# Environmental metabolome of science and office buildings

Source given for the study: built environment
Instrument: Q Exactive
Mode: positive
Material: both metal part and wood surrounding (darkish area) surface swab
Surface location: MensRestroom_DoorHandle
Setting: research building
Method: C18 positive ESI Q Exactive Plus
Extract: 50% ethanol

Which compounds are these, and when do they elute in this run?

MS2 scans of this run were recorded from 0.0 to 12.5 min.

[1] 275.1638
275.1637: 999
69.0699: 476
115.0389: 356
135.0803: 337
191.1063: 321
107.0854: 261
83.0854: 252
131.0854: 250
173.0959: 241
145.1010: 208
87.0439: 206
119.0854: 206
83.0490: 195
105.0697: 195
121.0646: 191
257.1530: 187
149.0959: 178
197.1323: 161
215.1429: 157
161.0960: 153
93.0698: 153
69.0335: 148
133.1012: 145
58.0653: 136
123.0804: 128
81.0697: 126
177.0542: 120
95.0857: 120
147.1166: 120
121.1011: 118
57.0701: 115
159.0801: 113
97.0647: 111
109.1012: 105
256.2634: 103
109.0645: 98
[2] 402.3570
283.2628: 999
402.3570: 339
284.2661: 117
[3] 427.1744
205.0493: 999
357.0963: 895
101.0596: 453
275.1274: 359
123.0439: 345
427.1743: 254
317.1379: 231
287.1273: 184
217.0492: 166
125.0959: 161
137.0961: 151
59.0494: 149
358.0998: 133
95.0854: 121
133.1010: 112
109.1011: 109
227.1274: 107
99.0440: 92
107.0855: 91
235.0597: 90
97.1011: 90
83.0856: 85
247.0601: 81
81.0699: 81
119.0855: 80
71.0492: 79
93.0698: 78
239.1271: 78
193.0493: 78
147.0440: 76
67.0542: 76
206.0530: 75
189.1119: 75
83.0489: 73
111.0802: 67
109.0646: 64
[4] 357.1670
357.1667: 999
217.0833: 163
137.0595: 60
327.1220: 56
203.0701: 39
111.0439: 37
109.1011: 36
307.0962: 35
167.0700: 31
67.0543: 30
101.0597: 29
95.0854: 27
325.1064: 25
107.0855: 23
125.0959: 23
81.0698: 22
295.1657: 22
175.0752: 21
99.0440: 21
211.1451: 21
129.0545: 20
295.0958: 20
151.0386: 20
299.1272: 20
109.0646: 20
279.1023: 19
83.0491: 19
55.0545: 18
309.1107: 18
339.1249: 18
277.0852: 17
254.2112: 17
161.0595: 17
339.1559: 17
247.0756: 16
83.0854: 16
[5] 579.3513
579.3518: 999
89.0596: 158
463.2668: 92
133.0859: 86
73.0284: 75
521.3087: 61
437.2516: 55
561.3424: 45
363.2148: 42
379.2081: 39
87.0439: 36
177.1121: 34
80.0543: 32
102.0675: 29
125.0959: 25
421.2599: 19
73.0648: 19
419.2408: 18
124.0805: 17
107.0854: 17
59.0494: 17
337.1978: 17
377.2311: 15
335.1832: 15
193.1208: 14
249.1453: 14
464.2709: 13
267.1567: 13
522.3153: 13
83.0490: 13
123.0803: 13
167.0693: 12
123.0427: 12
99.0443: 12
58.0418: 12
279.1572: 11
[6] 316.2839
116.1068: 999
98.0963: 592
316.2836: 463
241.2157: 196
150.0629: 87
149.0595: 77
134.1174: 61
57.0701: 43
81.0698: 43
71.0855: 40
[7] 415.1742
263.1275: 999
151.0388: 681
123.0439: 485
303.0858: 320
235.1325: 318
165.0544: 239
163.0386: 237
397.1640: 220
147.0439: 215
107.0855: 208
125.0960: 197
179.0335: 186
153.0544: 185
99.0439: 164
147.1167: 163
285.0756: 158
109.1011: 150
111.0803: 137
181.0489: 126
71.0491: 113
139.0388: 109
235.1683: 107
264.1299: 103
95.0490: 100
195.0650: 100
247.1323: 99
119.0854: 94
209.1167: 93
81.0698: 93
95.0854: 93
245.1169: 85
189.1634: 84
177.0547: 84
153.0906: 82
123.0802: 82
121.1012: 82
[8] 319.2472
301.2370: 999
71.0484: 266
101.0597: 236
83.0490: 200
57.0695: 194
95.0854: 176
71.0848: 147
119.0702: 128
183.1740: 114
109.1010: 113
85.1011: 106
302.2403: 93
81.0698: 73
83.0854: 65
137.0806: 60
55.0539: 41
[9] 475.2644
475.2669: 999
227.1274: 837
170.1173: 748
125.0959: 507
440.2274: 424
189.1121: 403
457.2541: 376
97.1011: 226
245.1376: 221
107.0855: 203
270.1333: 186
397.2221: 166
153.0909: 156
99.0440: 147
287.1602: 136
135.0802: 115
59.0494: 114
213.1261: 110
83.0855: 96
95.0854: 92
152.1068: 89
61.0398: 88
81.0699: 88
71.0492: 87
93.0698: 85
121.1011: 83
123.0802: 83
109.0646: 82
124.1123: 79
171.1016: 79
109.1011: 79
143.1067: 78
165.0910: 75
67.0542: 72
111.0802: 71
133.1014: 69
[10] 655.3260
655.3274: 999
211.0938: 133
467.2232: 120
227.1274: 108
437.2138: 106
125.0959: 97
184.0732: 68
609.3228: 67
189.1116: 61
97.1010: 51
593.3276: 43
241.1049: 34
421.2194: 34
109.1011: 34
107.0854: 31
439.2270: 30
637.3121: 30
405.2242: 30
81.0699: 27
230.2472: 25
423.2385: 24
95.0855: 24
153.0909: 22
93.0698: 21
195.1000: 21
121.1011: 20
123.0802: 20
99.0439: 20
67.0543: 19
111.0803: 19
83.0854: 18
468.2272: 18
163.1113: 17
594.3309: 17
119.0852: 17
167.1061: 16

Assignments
1 (275.1638): The ion is C17H23O3+. Retention 278 s.
Annotated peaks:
  275.1637 = C17H23O3+ precursor
  257.1530 = C17H21O2+ loss of H2O
  215.1429 = C15H19O+ loss of C2H4O2
  197.1323 = C15H17+ loss of C2H6O3
  191.1063 = C12H15O2+ loss of C5H8O
  177.0542 = C10H9O3+ loss of C7H14
  173.0959 = C12H13O+
  161.0960 = C11H13O+
  159.0801 = C11H11O+
  149.0959 = C10H13O+
  147.1166 = C11H15+
  145.1010 = C11H13+
  135.0803 = C9H11O+
  133.1012 = C10H13+
  131.0854 = C10H11+
  123.0804 = C8H11O+
  121.1011 = C9H13+
  121.0646 = C8H9O+
  119.0854 = C9H11+
  115.0389 = C5H7O3+
  109.1012 = C8H13+
  109.0645 = C7H9O+
  107.0854 = C8H11+
  105.0697 = C8H9+
  97.0647 = C6H9O+
  95.0857 = C7H11+
  93.0698 = C7H9+
  87.0439 = C4H7O2+
  83.0854 = C6H11+
  83.0490 = C5H7O+
  81.0697 = C6H9+
  69.0699 = C5H9+
  69.0335 = C4H5O+
  57.0701 = C4H9+
2 (402.3570): The ion is C23H48NO4+. Retention 409 s.
Structure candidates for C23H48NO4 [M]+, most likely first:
  37% 2-hexadecanoyloxyethyl-bis(2-hydroxyethyl)-methylazanium, CCCCCCCCCCCCCCCC(=O)OCC[N+](C)(CCO)CCO
  63% none of these
Annotated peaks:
  402.3570 = C23H48NO4+ precursor
  283.2628 = C18H35O2+
3 (427.1744): C24H27O7+ fits the precursor and fragments; [M+H]+ of C24H26O7. Structure not assigned. Retention 298 s.
Annotated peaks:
  427.1743 = C24H27O7+ precursor
  357.0963 = C19H17O7+ loss of C5H10
  317.1379 = C18H21O5+
  287.1273 = C17H19O4+
  275.1274 = C16H19O4+
  247.0601 = C13H11O5+
  239.1271 = C13H19O4+
  235.0597 = C12H11O5+
  227.1274 = C12H19O4+
  217.0492 = C12H9O4+
  205.0493 = C11H9O4+
  193.0493 = C10H9O4+
  189.1119 = C9H17O4+
  147.0440 = C9H7O2+
  137.0961 = C9H13O+
  133.1010 = C10H13+
  125.0959 = C8H13O+
  123.0439 = C7H7O2+
  119.0855 = C9H11+
  111.0802 = C7H11O+
  109.1011 = C8H13+
  109.0646 = C7H9O+
  107.0855 = C8H11+
  101.0596 = C5H9O2+
  99.0440 = C5H7O2+
  97.1011 = C7H13+
  95.0854 = C7H11+
  93.0698 = C7H9+
  83.0856 = C6H11+
  83.0489 = C5H7O+
  81.0699 = C6H9+
  71.0492 = C4H7O+
  67.0542 = C5H7+
  59.0494 = C3H7O+
4 (357.1670): Likely formula C19H26O5 ([M+Na]+, ion C19H26NaO5+). Retention 263 s.
Annotated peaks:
  357.1667 = C19H26NaO5+ precursor
  339.1559 = C19H24NaO4+ loss of H2O
  295.1657 = C18H24NaO2+ loss of CH2O3
  217.0833 = C11H14NaO3+
  203.0701 = C12H11O3+
  175.0752 = C11H11O2+
  167.0700 = C9H11O3+
  161.0595 = C10H9O2+
  151.0386 = C8H7O3+
  137.0595 = C8H9O2+
  129.0545 = C6H9O3+
  125.0959 = C8H13O+
  111.0439 = C6H7O2+
  109.1011 = C8H13+
  109.0646 = C7H9O+
  107.0855 = C8H11+
  101.0597 = C5H9O2+
  99.0440 = C5H7O2+
  95.0854 = C7H11+
  83.0854 = C6H11+
  83.0491 = C5H7O+
  81.0698 = C6H9+
  67.0543 = C5H7+
  55.0545 = C4H7+
5 (579.3513): Formula only (level 4): ion C32H51O9+; adduct uncertain. Retention 294 s.
Annotated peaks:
  579.3518 = C32H51O9+ precursor
  561.3424 = C32H49O8+ loss of H2O
  521.3087 = C29H45O8+ loss of C3H6O
  463.2668 = C26H39O7+
  437.2516 = C24H37O7+
  419.2408 = C24H35O6+
  377.2311 = C22H33O5+
  363.2148 = C21H31O5+
  167.0693 = C9H11O3+
  125.0959 = C8H13O+
  123.0803 = C8H11O+
  107.0854 = C8H11+
  99.0443 = C5H7O2+
  87.0439 = C4H7O2+
  83.0490 = C5H7O+
  73.0648 = C4H9O+
  73.0284 = C3H5O2+
  59.0494 = C3H7O+
6 (316.2839): The ion is C18H38NO3+. Class: Fatty Acyls. Retention 345 s.
Annotated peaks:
  316.2836 = C18H38NO3+ precursor
  241.2157 = C15H29O2+ loss of C3H9NO
  134.1174 = C6H16NO2+
  116.1068 = C6H14NO+
  98.0963 = C6H12N+
  81.0698 = C6H9+
  71.0855 = C5H11+
  57.0701 = C4H9+
7 (415.1742): The ion is C23H27O7+. Retention 255 s.
Annotated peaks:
  397.1640 = C23H25O6+ loss of H2O
  303.0858 = C16H15O6+
  285.0756 = C16H13O5+
  263.1275 = C15H19O4+
  247.1323 = C15H19O3+
  245.1169 = C15H17O3+
  235.1683 = C15H23O2+
  235.1325 = C14H19O3+
  209.1167 = C12H17O3+
  195.0650 = C10H11O4+
  189.1634 = C14H21+
  181.0489 = C9H9O4+
  179.0335 = C9H7O4+
  177.0547 = C10H9O3+
  165.0544 = C9H9O3+
  163.0386 = C9H7O3+
  153.0906 = C9H13O2+
  153.0544 = C8H9O3+
  151.0388 = C8H7O3+
  147.1167 = C11H15+
  147.0439 = C9H7O2+
  139.0388 = C7H7O3+
  125.0960 = C8H13O+
  123.0802 = C8H11O+
  123.0439 = C7H7O2+
  121.1012 = C9H13+
  119.0854 = C9H11+
  111.0803 = C7H11O+
  109.1011 = C8H13+
  107.0855 = C8H11+
  99.0439 = C5H7O2+
  95.0854 = C7H11+
  95.0490 = C6H7O+
  81.0698 = C6H9+
  71.0491 = C4H7O+
8 (319.2472): Likely formula C17H34O5 ([M+H]+, ion C17H35O5+). Retention 372 s.
Structure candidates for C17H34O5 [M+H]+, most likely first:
  33% [3-hydroxy-2,2-bis(hydroxymethyl)propyl] dodecanoate, CCCCCCCCCCCC(=O)OCC(CO)(CO)CO
  67% none of these
Annotated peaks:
  301.2370 = C17H33O4+ loss of H2O
  183.1740 = C12H23O+
  137.0806 = C5H13O4+
  119.0702 = C5H11O3+
  109.1010 = C8H13+
  101.0597 = C5H9O2+
  95.0854 = C7H11+
  85.1011 = C6H13+
  83.0854 = C6H11+
  83.0490 = C5H7O+
  81.0698 = C6H9+
  71.0848 = C5H11+
  71.0484 = C4H7O+
  57.0695 = C4H9+
  55.0539 = C4H7+
9 (475.2644): Best ion formula, uncertain: C22H39N2O9+. Retention 279 s.
Annotated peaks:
  475.2669 = C22H39N2O9+ precursor
  457.2541 = C22H37N2O8+ loss of H2O
  440.2274 = C22H34NO8+ loss of H2O + NH3
  397.2221 = C21H33O7+ loss of CH6N2O2
  287.1602 = C13H23N2O5+
  270.1333 = C13H20NO5+
  245.1376 = C12H21O5+
  227.1274 = C12H19O4+
  189.1121 = C9H17O4+
  171.1016 = C9H15O3+
  170.1173 = C9H16NO2+
  165.0910 = C10H13O2+
  153.0909 = C9H13O2+
  152.1068 = C9H14NO+
  143.1067 = C8H15O2+
  135.0802 = C9H11O+
  133.1014 = C10H13+
  125.0959 = C8H13O+
  124.1123 = C8H14N+
  123.0802 = C8H11O+
  121.1011 = C9H13+
  111.0802 = C7H11O+
  109.1011 = C8H13+
  109.0646 = C7H9O+
  107.0855 = C8H11+
  99.0440 = C5H7O2+
  97.1011 = C7H13+
  95.0854 = C7H11+
  93.0698 = C7H9+
  83.0855 = C6H11+
  81.0699 = C6H9+
  71.0492 = C4H7O+
  67.0542 = C5H7+
  59.0494 = C3H7O+
10 (655.3260): C31H41F2N10O4+ fits the precursor and fragments; [M+H]+ of C31H40F2N10O4. Structure not assigned. Retention 334 s.
Annotated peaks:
  655.3274 = C31H41F2N10O4+ precursor
  609.3228 = C30H39F2N10O2+ loss of CH2O2
  593.3276 = C30H39F2N10O+ loss of CH2O3
  230.2472 = C14H32NO+
  227.1274 = C12H19O4+
  189.1116 = C9H17O4+
  167.1061 = C10H15O2+
  163.1113 = C11H15O+
  153.0909 = C9H13O2+
  125.0959 = C8H13O+
  123.0802 = C8H11O+
  121.1011 = C9H13+
  119.0852 = C9H11+
  111.0803 = C7H11O+
  109.1011 = C8H13+
  107.0854 = C8H11+
  99.0439 = C5H7O2+
  97.1010 = C7H13+
  95.0855 = C7H11+
  93.0698 = C7H9+
  83.0854 = C6H11+
  81.0699 = C6H9+
  67.0543 = C5H7+
